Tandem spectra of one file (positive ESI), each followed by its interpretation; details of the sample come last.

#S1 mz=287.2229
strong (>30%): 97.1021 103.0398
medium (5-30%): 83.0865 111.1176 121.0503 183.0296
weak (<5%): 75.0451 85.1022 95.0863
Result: Likely formula C16H30O4 ([M+H]+, ion C16H31O4+). Estimated probability 0.90. tR 6.3 min.

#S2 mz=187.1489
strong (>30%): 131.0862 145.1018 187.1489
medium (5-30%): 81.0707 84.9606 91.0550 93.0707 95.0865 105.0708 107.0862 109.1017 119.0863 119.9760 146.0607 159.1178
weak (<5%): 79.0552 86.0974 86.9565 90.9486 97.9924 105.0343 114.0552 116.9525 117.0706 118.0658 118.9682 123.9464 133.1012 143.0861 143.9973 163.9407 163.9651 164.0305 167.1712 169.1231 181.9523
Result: Composition C14H19+; not identified further. Estimated probability 1.00. tR 6.3 min.

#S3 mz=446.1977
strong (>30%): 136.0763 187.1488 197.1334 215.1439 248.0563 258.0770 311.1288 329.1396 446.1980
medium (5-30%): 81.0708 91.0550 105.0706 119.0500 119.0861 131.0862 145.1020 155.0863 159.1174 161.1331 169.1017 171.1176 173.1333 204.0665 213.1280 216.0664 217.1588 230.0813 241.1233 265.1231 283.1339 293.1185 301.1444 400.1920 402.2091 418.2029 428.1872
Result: Composition C27H28NO5+; not identified further. Estimated probability 0.95. tR 6.4 min.

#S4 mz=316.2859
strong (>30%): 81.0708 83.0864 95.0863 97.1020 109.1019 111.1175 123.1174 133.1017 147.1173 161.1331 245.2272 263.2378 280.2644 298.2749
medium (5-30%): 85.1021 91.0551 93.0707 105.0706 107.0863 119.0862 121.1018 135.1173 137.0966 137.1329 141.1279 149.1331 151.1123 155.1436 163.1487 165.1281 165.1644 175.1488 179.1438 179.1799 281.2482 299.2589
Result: Composition C18H38NO3+; not identified further. Estimated probability 1.00. tR 6.5 min.

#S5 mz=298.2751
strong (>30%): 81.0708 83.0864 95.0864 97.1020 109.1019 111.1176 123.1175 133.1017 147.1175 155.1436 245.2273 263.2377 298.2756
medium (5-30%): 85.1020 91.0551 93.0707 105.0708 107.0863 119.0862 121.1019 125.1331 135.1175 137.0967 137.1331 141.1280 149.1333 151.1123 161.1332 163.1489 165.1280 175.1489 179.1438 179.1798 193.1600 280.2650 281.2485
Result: Composition C18H36NO2+; not identified further. Likely class: Fatty Acyls. Estimated probability 1.00. tR 6.5 min.

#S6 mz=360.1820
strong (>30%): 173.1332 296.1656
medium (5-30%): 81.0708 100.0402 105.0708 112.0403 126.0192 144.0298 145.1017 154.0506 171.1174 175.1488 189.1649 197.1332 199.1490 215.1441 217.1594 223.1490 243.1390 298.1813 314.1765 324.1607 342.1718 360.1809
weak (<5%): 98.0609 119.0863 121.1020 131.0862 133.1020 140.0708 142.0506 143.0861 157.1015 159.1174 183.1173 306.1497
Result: Likely formula C20H25NO5 ([M+H]+, ion C20H26NO5+). Estimated probability 0.85. tR 6.5 min.

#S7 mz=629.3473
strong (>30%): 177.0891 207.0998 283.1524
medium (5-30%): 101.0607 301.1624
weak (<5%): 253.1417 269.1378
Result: No confident match or formula. tR 6.5 min.

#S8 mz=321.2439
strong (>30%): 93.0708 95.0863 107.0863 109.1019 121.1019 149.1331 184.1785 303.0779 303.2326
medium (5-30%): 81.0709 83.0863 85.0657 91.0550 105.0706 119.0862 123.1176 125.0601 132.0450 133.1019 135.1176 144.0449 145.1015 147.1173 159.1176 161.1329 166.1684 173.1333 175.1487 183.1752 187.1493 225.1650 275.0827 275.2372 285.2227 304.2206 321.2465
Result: Composition C20H33O3+; not identified further. Likely class: Prenol lipids. Estimated probability 1.00. tR 6.6 min.

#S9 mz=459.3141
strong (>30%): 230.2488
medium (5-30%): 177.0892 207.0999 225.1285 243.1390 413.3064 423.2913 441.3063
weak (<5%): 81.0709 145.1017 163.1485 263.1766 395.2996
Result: No confident match or formula. tR 6.6 min.

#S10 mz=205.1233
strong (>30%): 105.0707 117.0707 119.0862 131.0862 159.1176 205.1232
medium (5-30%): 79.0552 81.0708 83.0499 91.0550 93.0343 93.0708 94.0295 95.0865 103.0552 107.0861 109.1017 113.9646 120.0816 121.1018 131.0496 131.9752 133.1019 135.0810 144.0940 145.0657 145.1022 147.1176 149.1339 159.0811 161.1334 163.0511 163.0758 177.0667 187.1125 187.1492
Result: C13H17O2+ fits the precursor and fragments; [M+H]+ of C13H16O2. Structure not assigned. tR 6.6 min.

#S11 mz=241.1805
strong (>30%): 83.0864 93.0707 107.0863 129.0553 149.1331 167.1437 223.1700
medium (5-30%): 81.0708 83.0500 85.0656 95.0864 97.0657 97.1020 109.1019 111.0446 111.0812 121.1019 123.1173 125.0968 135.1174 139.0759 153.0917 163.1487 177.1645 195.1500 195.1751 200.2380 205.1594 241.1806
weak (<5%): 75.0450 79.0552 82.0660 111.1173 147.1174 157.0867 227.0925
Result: Composition C14H25O3+; not identified further. Estimated probability 0.98. tR 6.6 min.

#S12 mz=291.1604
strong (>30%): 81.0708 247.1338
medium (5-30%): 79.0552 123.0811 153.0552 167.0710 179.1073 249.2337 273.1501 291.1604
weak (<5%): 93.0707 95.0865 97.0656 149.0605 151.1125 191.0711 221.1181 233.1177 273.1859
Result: Composition C17H23O4+; not identified further. Estimated probability 1.00. tR 6.6 min.

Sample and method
Source: Epicoccum nigrum
MS platform: Q Exactive
Study design: Crude extracts of fungal and bacterial strains isolated from citrus trees under high citrus greening (HLB) pressure were profiled by LC-MS. All strains inhibited Liberibacter crescens in vitro. The design has no replicated comparison groups.
Preparation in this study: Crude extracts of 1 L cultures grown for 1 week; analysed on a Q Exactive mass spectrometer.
Time: 1 week
Setting: dark
Material: crude extract of culture
Strain: cf0051
Data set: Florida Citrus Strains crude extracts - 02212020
